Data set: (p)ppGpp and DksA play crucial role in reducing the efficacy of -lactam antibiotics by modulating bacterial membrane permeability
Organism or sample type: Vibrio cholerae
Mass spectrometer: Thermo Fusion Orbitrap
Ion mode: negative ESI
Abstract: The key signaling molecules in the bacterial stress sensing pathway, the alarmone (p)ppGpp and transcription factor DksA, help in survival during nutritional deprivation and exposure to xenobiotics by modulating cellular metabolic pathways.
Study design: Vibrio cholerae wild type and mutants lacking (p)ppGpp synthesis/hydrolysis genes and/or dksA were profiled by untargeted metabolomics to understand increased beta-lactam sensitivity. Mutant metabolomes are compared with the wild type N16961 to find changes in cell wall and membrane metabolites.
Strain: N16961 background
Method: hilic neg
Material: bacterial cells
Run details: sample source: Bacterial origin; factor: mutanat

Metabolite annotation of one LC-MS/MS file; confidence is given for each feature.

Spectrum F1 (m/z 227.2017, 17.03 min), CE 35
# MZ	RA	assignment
59.014	100	C2H3O2-
60.057	5
71.041	4
131.052	5
148.026	6
148.973	9
166.983	20
174.016	5
179.975	5
227.201	19	C14H27O2- (precursor)
Likely formula C14H28O2 ([M-H]-, ion C14H27O2-). Estimated probability 0.93.
Chance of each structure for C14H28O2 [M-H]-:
  Dodecyl acetate, CCCCCCCCCCCCOC(C)=O (11%)
  Myristic acid, CCCCCCCCCCCCCC(=O)O (10%)
  something else (79%)

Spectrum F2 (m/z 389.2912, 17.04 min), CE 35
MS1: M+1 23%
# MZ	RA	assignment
59.014	100	C2H3O2-
123.849	9
134.145	8
177.868	10
322.043	10
Composition C21H41O6-; not identified further. Estimated probability 0.95.

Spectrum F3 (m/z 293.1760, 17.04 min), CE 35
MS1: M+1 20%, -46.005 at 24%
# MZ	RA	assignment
96.969	27
157.017	22
171.911	21
220.147	46	C14H20O2-•
221.154	100	C14H21O2-
236.105	72	C13H16O4-•
241.130	21
269.881	25
Composition C17H25O4-; not identified further. Estimated probability 1.00.

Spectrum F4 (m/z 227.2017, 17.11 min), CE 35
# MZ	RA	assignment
59.014	100	C2H3O2-
60.954	4
148.973	6
155.121	4
166.983	20
227.201	26	C14H27O2- (precursor)
Likely formula C14H28O2 ([M-H]-, ion C14H27O2-). Likely class: Fatty Acyls. Estimated probability 0.94.
Chance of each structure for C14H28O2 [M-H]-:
  Dodecyl acetate, CCCCCCCCCCCCOC(C)=O (11%)
  Myristic acid, CCCCCCCCCCCCCC(=O)O (10%)
  something else (79%)

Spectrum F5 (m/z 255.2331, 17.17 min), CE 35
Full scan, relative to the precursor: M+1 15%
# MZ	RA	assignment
59.014	100	C2H3O2-
156.990	5
255.233	66	C16H31O2- (precursor)
Composition C16H31O2-; not identified further. Estimated probability 0.98.

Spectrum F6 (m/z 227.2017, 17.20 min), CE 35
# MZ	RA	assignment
57.909	6
59.014	100	C2H3O2-
99.979	5
148.973	16
166.983	25
198.803	5
227.201	30	C14H27O2- (precursor)
Likely formula C14H28O2 ([M-H]-, ion C14H27O2-). Estimated probability 0.94.
Chance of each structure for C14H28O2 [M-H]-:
  Dodecyl acetate, CCCCCCCCCCCCOC(C)=O (11%)
  Myristic acid, CCCCCCCCCCCCCC(=O)O (10%)
  something else (79%)

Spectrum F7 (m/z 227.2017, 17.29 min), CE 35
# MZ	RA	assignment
56.006	5
59.014	100	C2H3O2-
69.959	4
90.087	5
137.987	5
146.881	5
148.973	8
166.983	28
179.848	5
227.201	16	C14H27O2- (precursor)
Likely formula C14H28O2 ([M-H]-, ion C14H27O2-). Estimated probability 0.93.
Chance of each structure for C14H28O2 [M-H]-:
  Dodecyl acetate, CCCCCCCCCCCCOC(C)=O (11%)
  Myristic acid, CCCCCCCCCCCCCC(=O)O (10%)
  something else (79%)

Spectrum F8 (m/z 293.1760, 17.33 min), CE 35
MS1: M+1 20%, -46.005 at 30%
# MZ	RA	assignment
58.014	24
174.969	22
180.133	22
188.156	25	C14H20-•
220.146	47	C14H20O2-•
221.154	100	C14H21O2-
236.106	60	C13H16O4-•
Composition C17H25O4-; not identified further. Estimated probability 1.00.
